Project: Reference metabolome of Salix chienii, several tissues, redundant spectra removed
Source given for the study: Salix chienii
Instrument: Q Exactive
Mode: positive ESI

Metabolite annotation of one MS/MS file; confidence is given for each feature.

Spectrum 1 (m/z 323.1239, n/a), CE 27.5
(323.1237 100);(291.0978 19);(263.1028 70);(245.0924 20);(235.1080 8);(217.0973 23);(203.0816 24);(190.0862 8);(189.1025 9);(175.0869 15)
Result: Ion formula C15H19N2O6+; adduct and structure open. (p = 0.98).
Annotated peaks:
323.1237: C15H19N2O6+ (precursor)
291.0978: C14H15N2O5+ (CH4O lost)
263.1028: C13H15N2O4+ (C2H4O2 lost)
245.0924: C13H13N2O3+ (C2H6O3 lost)
235.1080: C12H15N2O3+ (C3H4O3 lost)
217.0973: C12H13N2O2+
203.0816: C11H11N2O2+
190.0862: C11H12NO2+
189.1025: C11H13N2O+
175.0869: C10H11N2O+

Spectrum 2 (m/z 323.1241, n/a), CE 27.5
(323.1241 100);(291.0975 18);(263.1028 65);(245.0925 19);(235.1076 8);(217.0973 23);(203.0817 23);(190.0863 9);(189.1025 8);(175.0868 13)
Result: Ion formula C15H19N2O6+; adduct and structure open. (p = 0.98).
Annotated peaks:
323.1241: C15H19N2O6+ (precursor)
291.0975: C14H15N2O5+ (CH4O lost)
263.1028: C13H15N2O4+ (C2H4O2 lost)
245.0925: C13H13N2O3+ (C2H6O3 lost)
235.1076: C12H15N2O3+ (C3H4O3 lost)
217.0973: C12H13N2O2+
203.0817: C11H11N2O2+
190.0863: C11H12NO2+
189.1025: C11H13N2O+
175.0868: C10H11N2O+

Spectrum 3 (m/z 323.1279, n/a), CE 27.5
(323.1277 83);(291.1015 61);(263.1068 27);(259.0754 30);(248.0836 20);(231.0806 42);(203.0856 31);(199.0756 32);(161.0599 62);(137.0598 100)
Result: Ion formula C20H19O4+; adduct and structure open. (p = 1.00).
Annotated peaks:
323.1277: C20H19O4+ (precursor)
291.1015: C19H15O3+ (CH4O lost)
263.1068: C18H15O2+ (C2H4O2 lost)
259.0754: C18H11O2+ (C2H8O2 lost)
248.0836: C17H12O2+•
231.0806: C17H11O+ (C3H8O3 lost)
203.0856: C16H11+
199.0756: C13H11O2+
161.0599: C10H9O2+
137.0598: C8H9O2+

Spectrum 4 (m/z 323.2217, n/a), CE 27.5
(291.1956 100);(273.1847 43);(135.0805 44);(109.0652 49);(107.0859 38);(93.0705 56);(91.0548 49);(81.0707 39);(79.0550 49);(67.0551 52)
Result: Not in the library, but it fragments like Sterebin A (CC(=O)C=CC1C(C)(O)C(O)C(O)C2C(C)(C)CCCC21C) offset by +12.0000 = +C. Ion C19H31O4+, neutral C19H30O4. The scaffold is a hypothesis.
Annotated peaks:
135.0805: C9H11O+
109.0652: C7H9O+
107.0859: C8H11+
93.0705: C7H9+
91.0548: C7H7+
81.0707: C6H9+
79.0550: C6H7+
67.0551: C5H7+

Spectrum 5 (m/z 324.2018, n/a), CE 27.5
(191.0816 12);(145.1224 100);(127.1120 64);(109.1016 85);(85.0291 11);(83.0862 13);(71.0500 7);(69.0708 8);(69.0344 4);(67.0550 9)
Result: Likely formula C14H26O7 ([M+NH4]+, ion C14H30NO7+). Likely class: Fatty Acyls. (p = 0.98).
Annotated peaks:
145.1224: C8H17O2+
127.1120: C8H15O+
109.1016: C8H13+
85.0291: C4H5O2+
83.0862: C6H11+
71.0500: C4H7O+
69.0708: C5H9+
69.0344: C4H5O+
67.0550: C5H7+
Possible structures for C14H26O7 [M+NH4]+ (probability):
CC(=O)CCCCC(C)OC1OC(CO)C(O)C(O)C1O (in silico), p=0.09
CC(=O)CCCCCCOC1OC(CO)C(O)C(O)C1O (in silico), p=0.05
CC(=O)C(C)CCCCOC1OC(CO)C(O)C(O)C1O, p=0.03
something else, p=0.83

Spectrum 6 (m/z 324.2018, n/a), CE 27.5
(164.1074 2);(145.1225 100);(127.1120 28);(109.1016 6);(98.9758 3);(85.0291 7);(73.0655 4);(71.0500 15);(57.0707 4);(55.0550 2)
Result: Likely formula C14H26O7 ([M+NH4]+, ion C14H30NO7+). Likely class: Fatty Acyls. (p = 0.99).
Annotated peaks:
145.1225: C8H17O2+
127.1120: C8H15O+
109.1016: C8H13+
85.0291: C4H5O2+
71.0500: C4H7O+
Possible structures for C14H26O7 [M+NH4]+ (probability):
CC(C)C(=O)CCCCOC1OC(CO)C(O)C(O)C1O, p=0.24
CCCC(=O)CCCCOC1OC(CO)C(O)C(O)C1O, p=0.04
something else, p=0.72

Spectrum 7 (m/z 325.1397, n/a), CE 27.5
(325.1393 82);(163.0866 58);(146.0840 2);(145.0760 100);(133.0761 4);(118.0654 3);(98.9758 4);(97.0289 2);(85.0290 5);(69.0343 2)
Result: Likely formula C15H20N2O6 ([M+H]+, ion C15H21N2O6+). Likely class: Organooxygen compounds. (p = 0.99).
Annotated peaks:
325.1393: C15H21N2O6+ (precursor)
163.0866: C9H11N2O+
145.0760: C9H9N2+
133.0761: C8H9N2+
85.0290: C4H5O2+
Possible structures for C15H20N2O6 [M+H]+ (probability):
Cc1ccc2nc(COC3OC(CO)C(O)C(O)C3O)[nH]c2c1 (in silico), p=0.14
something else, p=0.86

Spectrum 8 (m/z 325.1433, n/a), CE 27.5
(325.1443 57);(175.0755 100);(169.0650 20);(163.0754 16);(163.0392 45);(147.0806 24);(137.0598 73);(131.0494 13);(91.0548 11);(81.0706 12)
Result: Ion formula C20H21O4+; adduct and structure open. (p = 0.99).
Annotated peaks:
325.1443: C20H21O4+ (precursor)
175.0755: C11H11O2+
169.0650: C12H9O+
163.0754: C10H11O2+
163.0392: C9H7O3+
147.0806: C10H11O+
137.0598: C8H9O2+
131.0494: C9H7O+
91.0548: C7H7+
81.0706: C6H9+

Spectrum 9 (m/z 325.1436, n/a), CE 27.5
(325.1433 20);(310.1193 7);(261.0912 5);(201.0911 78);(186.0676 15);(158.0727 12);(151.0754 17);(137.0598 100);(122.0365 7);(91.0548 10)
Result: Ion formula C20H21O4+; adduct and structure open. (p = 1.00).
Annotated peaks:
325.1433: C20H21O4+ (precursor)
261.0912: C18H13O2+ (C2H8O2 lost)
201.0911: C13H13O2+
186.0676: C12H10O2+•
158.0727: C11H10O+•
151.0754: C9H11O2+
137.0598: C8H9O2+
91.0548: C7H7+

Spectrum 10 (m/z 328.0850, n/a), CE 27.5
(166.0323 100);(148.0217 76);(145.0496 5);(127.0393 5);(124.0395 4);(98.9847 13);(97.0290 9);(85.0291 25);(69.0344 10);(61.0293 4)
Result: Likely formula C14H17NO6S ([M+H]+, ion C14H18NO6S+). (p = 1.00).
Annotated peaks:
166.0323: C8H8NOS+
148.0217: C8H6NS+
145.0496: C6H9O4+
127.0393: C6H7O3+
124.0395: C6H6NO2+
97.0290: C5H5O2+
85.0291: C4H5O2+
69.0344: C4H5O+
Possible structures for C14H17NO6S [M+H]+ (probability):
OCC1OC(OCc2nc3ccccc3s2)C(O)C(O)C1O (in silico), p=0.20
something else, p=0.80

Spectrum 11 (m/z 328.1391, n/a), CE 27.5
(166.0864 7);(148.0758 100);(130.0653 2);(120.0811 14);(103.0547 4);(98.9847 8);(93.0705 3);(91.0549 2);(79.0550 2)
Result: Likely formula C15H21NO7 ([M+H]+, ion C15H22NO7+). (p = 0.96).
Annotated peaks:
166.0864: C9H12NO2+
148.0758: C9H10NO+
120.0811: C8H10N+
103.0547: C8H7+

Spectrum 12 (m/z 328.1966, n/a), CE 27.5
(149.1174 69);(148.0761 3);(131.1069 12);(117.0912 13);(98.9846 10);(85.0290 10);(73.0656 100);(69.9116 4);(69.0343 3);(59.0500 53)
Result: Likely formula C13H26O8 ([M+NH4]+, ion C13H30NO8+). (p = 0.99).
Annotated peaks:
149.1174: C7H17O3+
131.1069: C7H15O2+
117.0912: C6H13O2+
85.0290: C4H5O2+
73.0656: C4H9O+
59.0500: C3H7O+

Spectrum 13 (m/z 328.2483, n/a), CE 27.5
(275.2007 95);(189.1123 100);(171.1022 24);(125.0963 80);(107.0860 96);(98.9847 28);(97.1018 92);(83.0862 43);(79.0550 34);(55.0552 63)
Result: Likely formula C18H30O4 ([M+NH4]+, ion C18H34NO4+). (p = 0.95).
Annotated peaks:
275.2007: C18H27O2+ (2 H2O + NH3 lost)
189.1123: C9H17O4+
171.1022: C9H15O3+
125.0963: C8H13O+
107.0860: C8H11+
97.1018: C7H13+
83.0862: C6H11+
79.0550: C6H7+
55.0552: C4H7+

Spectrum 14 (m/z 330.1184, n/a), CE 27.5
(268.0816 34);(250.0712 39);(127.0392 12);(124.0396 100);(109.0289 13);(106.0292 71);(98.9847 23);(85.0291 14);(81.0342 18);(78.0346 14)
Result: Ion formula C14H20NO8+; adduct and structure open. (p = 1.00).
Annotated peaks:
268.0816: C12H14NO6+ (C2H6O2 lost)
250.0712: C12H12NO5+ (C2H8O3 lost)
127.0392: C6H7O3+
124.0396: C6H6NO2+
109.0289: C6H5O2+
106.0292: C6H4NO+
85.0291: C4H5O2+
81.0342: C5H5O+
78.0346: C5H4N+

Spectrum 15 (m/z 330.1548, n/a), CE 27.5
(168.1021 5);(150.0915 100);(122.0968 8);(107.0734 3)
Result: Likely formula C15H23NO7 ([M+H]+, ion C15H24NO7+). (p = 0.97).
Annotated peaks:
168.1021: C9H14NO2+
150.0915: C9H12NO+
122.0968: C8H12N+

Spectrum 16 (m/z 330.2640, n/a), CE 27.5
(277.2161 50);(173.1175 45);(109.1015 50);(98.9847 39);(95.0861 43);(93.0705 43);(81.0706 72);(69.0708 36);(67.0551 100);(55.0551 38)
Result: Likely formula C18H32O4 ([M+NH4]+, ion C18H36NO4+). (p = 0.97).
Annotated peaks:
277.2161: C18H29O2+ (2 H2O + NH3 lost)
173.1175: C9H17O3+
109.1015: C8H13+
95.0861: C7H11+
93.0705: C7H9+
81.0706: C6H9+
69.0708: C5H9+
67.0551: C5H7+
55.0551: C4H7+

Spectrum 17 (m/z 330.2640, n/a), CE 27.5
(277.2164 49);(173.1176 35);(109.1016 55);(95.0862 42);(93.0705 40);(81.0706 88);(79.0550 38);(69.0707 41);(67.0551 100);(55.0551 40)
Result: Likely formula C18H32O4 ([M+NH4]+, ion C18H36NO4+). (p = 0.97).
Annotated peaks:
277.2164: C18H29O2+ (2 H2O + NH3 lost)
173.1176: C9H17O3+
109.1016: C8H13+
95.0862: C7H11+
93.0705: C7H9+
81.0706: C6H9+
79.0550: C6H7+
69.0707: C5H9+
67.0551: C5H7+
55.0551: C4H7+

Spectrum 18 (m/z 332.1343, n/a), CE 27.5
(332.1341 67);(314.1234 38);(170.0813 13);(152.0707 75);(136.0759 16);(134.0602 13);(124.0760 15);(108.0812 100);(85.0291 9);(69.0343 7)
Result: Ion formula C14H22NO8+; adduct and structure open. (p = 1.00).
Annotated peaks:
332.1341: C14H22NO8+ (precursor)
314.1234: C14H20NO7+ (H2O lost)
170.0813: C8H12NO3+
152.0707: C8H10NO2+
136.0759: C8H10NO+
134.0602: C8H8NO+
124.0760: C7H10NO+
108.0812: C7H10N+
85.0291: C4H5O2+
69.0343: C4H5O+

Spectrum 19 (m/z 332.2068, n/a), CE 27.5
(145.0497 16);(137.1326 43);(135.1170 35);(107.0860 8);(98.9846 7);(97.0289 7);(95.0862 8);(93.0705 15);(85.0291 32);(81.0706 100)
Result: Likely formula C16H26O6 ([M+NH4]+, ion C16H30NO6+). (p = 0.96).
Annotated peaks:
145.0497: C6H9O4+
137.1326: C10H17+
135.1170: C10H15+
107.0860: C8H11+
97.0289: C5H5O2+
95.0862: C7H11+
93.0705: C7H9+
85.0291: C4H5O2+
81.0706: C6H9+

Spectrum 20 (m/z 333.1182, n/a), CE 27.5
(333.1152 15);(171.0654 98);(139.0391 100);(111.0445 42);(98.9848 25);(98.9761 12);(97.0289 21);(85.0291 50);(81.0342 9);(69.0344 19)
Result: Likely formula C14H20O9 ([M+H]+, ion C14H21O9+). Likely class: Organooxygen compounds. (p = 0.97).
Annotated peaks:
333.1152: C14H21O9+ (precursor)
171.0654: C8H11O4+
139.0391: C7H7O3+
111.0445: C6H7O2+
97.0289: C5H5O2+
85.0291: C4H5O2+
81.0342: C5H5O+
69.0344: C4H5O+
Possible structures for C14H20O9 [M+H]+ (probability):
Koaburaside, COc1cc(OC2OC(CO)C(O)C(O)C2O)cc(OC)c1O, p=0.07
Leonuriside A, COc1cc(O)cc(OC)c1OC1OC(CO)C(O)C(O)C1O, p=0.03
something else, p=0.90

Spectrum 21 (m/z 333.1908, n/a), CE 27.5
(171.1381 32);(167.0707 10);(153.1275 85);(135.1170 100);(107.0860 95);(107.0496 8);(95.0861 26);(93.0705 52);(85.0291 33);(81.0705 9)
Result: Likely formula C16H28O7 ([M+H]+, ion C16H29O7+). (p = 0.95).
Annotated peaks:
171.1381: C10H19O2+
167.0707: C9H11O3+
153.1275: C10H17O+
135.1170: C10H15+
107.0860: C8H11+
107.0496: C7H7O+
95.0861: C7H11+
93.0705: C7H9+
85.0291: C4H5O2+
81.0705: C6H9+

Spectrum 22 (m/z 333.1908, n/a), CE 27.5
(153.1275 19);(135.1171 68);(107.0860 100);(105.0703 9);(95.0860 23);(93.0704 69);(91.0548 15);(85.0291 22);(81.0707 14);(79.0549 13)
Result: Likely formula C16H28O7 ([M+H]+, ion C16H29O7+). (p = 0.96).
Annotated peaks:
153.1275: C10H17O+
135.1171: C10H15+
107.0860: C8H11+
105.0703: C8H9+
95.0860: C7H11+
93.0704: C7H9+
91.0548: C7H7+
85.0291: C4H5O2+
81.0707: C6H9+
79.0549: C6H7+

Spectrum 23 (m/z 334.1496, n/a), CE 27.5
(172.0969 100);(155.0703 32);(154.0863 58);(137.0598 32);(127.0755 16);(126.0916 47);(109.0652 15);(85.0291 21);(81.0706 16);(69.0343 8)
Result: Ion formula C14H24NO8+; adduct and structure open. (p = 1.00).
Annotated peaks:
172.0969: C8H14NO3+
155.0703: C8H11O3+
154.0863: C8H12NO2+
137.0598: C8H9O2+
127.0755: C7H11O2+
126.0916: C7H12NO+
109.0652: C7H9O+
85.0291: C4H5O2+
81.0706: C6H9+
69.0343: C4H5O+

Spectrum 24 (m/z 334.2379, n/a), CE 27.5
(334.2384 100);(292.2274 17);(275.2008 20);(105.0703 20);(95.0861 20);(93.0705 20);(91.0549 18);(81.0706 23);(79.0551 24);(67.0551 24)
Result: Ion formula C20H32NO3+; adduct and structure open. (p = 1.00).
Annotated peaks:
334.2384: C20H32NO3+ (precursor)
292.2274: C18H30NO2+ (C2H2O lost)
275.2008: C18H27O2+ (C2H5NO lost)
105.0703: C8H9+
95.0861: C7H11+
93.0705: C7H9+
91.0549: C7H7+
81.0706: C6H9+
79.0551: C6H7+
67.0551: C5H7+

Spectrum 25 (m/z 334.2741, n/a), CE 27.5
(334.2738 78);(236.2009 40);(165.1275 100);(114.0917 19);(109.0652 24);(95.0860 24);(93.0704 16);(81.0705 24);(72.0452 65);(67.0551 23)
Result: Ion formula C21H36NO2+; adduct and structure open. (p = 0.97).
Annotated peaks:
334.2738: C21H36NO2+ (precursor)
236.2009: C15H26NO+ (C6H10O lost)
165.1275: C11H17O+
114.0917: C6H12NO+
109.0652: C7H9O+
95.0860: C7H11+
93.0704: C7H9+
81.0705: C6H9+
72.0452: C3H6NO+
67.0551: C5H7+

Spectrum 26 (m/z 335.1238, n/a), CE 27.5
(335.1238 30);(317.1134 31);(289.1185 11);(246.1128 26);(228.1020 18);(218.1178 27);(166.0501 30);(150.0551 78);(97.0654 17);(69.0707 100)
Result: Ion formula C16H19N2O6+; adduct and structure open. (p = 0.95).
Annotated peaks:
335.1238: C16H19N2O6+ (precursor)
317.1134: C16H17N2O5+ (H2O lost)
289.1185: C15H17N2O4+ (CH2O2 lost)
246.1128: C14H16NO3+ (C2H3NO3 lost)
228.1020: C14H14NO2+
218.1178: C13H16NO2+
166.0501: C8H8NO3+
150.0551: C8H8NO2+
97.0654: C6H9O+
69.0707: C5H9+

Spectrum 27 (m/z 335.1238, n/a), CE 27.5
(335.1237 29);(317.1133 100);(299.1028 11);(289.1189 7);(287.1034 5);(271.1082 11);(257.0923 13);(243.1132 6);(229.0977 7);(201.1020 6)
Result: Ion formula C16H19N2O6+; adduct and structure open. (p = 0.99).
Annotated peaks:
335.1237: C16H19N2O6+ (precursor)
317.1133: C16H17N2O5+ (H2O lost)
299.1028: C16H15N2O4+ (2 H2O lost)
289.1189: C15H17N2O4+ (CH2O2 lost)
287.1034: C15H15N2O4+ (CH4O2 lost)
271.1082: C15H15N2O3+ (CH2O2 + H2O lost)
257.0923: C14H13N2O3+ (C2H6O3 lost)
243.1132: C14H15N2O2+ (C2H4O4 lost)
229.0977: C13H13N2O2+
201.1020: C12H13N2O+

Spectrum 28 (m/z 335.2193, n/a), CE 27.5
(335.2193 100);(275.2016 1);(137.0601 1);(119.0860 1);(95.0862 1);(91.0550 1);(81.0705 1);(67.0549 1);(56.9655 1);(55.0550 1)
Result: Likely formula C18H32O4 ([M+Na]+, ion C18H32NaO4+). (p = 0.90).
Annotated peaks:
335.2193: C18H32NaO4+ (precursor)
275.2016: C18H27O2+ (H5NaO2 lost)
137.0601: C8H9O2+
119.0860: C9H11+
95.0862: C7H11+
91.0550: C7H7+
81.0705: C6H9+
67.0549: C5H7+
55.0550: C4H7+

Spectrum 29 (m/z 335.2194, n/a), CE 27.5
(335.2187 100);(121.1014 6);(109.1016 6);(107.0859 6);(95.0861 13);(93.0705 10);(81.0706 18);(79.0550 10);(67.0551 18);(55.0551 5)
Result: Likely formula C18H32O4 ([M+Na]+, ion C18H32NaO4+). (p = 0.76).
Annotated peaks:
335.2187: C18H32NaO4+ (precursor)
121.1014: C9H13+
109.1016: C8H13+
107.0859: C8H11+
95.0861: C7H11+
93.0705: C7H9+
81.0706: C6H9+
79.0550: C6H7+
67.0551: C5H7+
55.0551: C4H7+

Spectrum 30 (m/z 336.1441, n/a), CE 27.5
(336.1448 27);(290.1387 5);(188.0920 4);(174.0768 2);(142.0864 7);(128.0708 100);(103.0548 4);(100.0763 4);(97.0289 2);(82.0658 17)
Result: Likely formula C17H21NO6 ([M+H]+, ion C17H22NO6+). (p = 0.74).
Annotated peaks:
336.1448: C17H22NO6+ (precursor)
290.1387: C16H20NO4+ (CH2O2 lost)
142.0864: C7H12NO2+
128.0708: C6H10NO2+
82.0658: C5H8N+

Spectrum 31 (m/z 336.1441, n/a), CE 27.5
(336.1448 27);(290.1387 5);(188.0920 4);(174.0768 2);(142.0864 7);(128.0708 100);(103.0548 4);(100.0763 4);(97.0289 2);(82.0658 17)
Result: Likely formula C17H21NO6 ([M+H]+, ion C17H22NO6+). (p = 0.74).
Annotated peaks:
336.1448: C17H22NO6+ (precursor)
290.1387: C16H20NO4+ (CH2O2 lost)
142.0864: C7H12NO2+
128.0708: C6H10NO2+
82.0658: C5H8N+

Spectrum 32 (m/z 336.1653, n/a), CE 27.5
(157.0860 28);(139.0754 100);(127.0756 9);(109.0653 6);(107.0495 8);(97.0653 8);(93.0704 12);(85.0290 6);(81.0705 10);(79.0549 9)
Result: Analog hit: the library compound | COC(=O)C1=COC(OC2OC(CO)C(O)C(O)C2O)C2C(C)CC(=O)C12O | [M+NH4]+ | delta -86.0004 | -C3H2O3. Formula C14H22O8, [M+NH4]+. Treat the relationship as a lead only.
Annotated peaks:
157.0860: C8H13O3+
139.0754: C8H11O2+
127.0756: C7H11O2+
109.0653: C7H9O+
107.0495: C7H7O+
97.0653: C6H9O+
93.0704: C7H9+
85.0290: C4H5O2+
81.0705: C6H9+
79.0549: C6H7+

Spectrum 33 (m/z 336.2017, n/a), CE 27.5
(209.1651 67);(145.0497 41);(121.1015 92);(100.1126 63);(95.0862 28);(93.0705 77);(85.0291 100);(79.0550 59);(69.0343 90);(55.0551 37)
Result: Ion formula C15H30NO7+; adduct and structure open. (p = 0.98).
Annotated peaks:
145.0497: C6H9O4+
121.1015: C9H13+
95.0862: C7H11+
93.0705: C7H9+
85.0291: C4H5O2+
79.0550: C6H7+
69.0343: C4H5O+
55.0551: C4H7+

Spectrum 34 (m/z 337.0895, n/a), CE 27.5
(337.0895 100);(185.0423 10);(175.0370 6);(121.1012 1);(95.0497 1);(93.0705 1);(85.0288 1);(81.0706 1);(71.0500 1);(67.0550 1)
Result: Likely formula C14H18O8 ([M+Na]+, ion C14H18NaO8+). (p = 0.99).
Annotated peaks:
337.0895: C14H18NaO8+ (precursor)
185.0423: C6H10NaO5+
175.0370: C8H8NaO3+
121.1012: C9H13+
95.0497: C6H7O+
93.0705: C7H9+
85.0288: C4H5O2+
81.0706: C6H9+
71.0500: C4H7O+
67.0550: C5H7+

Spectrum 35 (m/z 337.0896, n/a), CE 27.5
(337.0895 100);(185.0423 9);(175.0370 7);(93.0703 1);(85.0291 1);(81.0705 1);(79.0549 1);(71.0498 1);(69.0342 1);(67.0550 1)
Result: Likely formula C14H18O8 ([M+Na]+, ion C14H18NaO8+). (p = 0.97).
Annotated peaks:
337.0895: C14H18NaO8+ (precursor)
185.0423: C6H10NaO5+
175.0370: C8H8NaO3+
93.0703: C7H9+
85.0291: C4H5O2+
81.0705: C6H9+
79.0549: C6H7+
71.0498: C4H7O+
69.0342: C4H5O+
67.0550: C5H7+

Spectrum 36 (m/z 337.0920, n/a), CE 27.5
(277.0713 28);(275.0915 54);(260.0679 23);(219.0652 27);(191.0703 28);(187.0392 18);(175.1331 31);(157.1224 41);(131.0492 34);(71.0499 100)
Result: Best ion formula, uncertain: C16H17O8+. (p = 0.86).
Annotated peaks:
277.0713: C14H13O6+ (C2H4O2 lost)
275.0915: C15H15O5+ (CH2O3 lost)
260.0679: C14H12O5+•
219.0652: C12H11O4+
191.0703: C11H11O3+
187.0392: C11H7O3+
131.0492: C9H7O+
71.0499: C4H7O+

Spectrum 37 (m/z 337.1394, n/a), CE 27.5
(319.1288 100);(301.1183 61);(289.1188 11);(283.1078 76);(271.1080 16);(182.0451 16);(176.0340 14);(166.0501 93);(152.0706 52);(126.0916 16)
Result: Likely formula C16H20N2O6 ([M+H]+, ion C16H21N2O6+). (p = 0.99).
Annotated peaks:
319.1288: C16H19N2O5+ (H2O lost)
301.1183: C16H17N2O4+ (2 H2O lost)
289.1188: C15H17N2O4+ (CH4O2 lost)
283.1078: C16H15N2O3+ (3 H2O lost)
271.1080: C15H15N2O3+ (CH6O3 lost)
182.0451: C8H8NO4+
176.0340: C9H6NO3+
166.0501: C8H8NO3+
152.0706: C8H10NO2+
126.0916: C7H12NO+

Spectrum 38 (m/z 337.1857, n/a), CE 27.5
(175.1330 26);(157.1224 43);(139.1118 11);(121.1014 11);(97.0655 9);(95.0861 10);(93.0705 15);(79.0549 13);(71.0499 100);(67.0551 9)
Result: Likely formula C15H28O8 ([M+H]+, ion C15H29O8+). (p = 0.92).
Annotated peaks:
175.1330: C9H19O3+
157.1224: C9H17O2+
139.1118: C9H15O+
121.1014: C9H13+
97.0655: C6H9O+
95.0861: C7H11+
93.0705: C7H9+
79.0549: C6H7+
71.0499: C4H7O+
67.0551: C5H7+
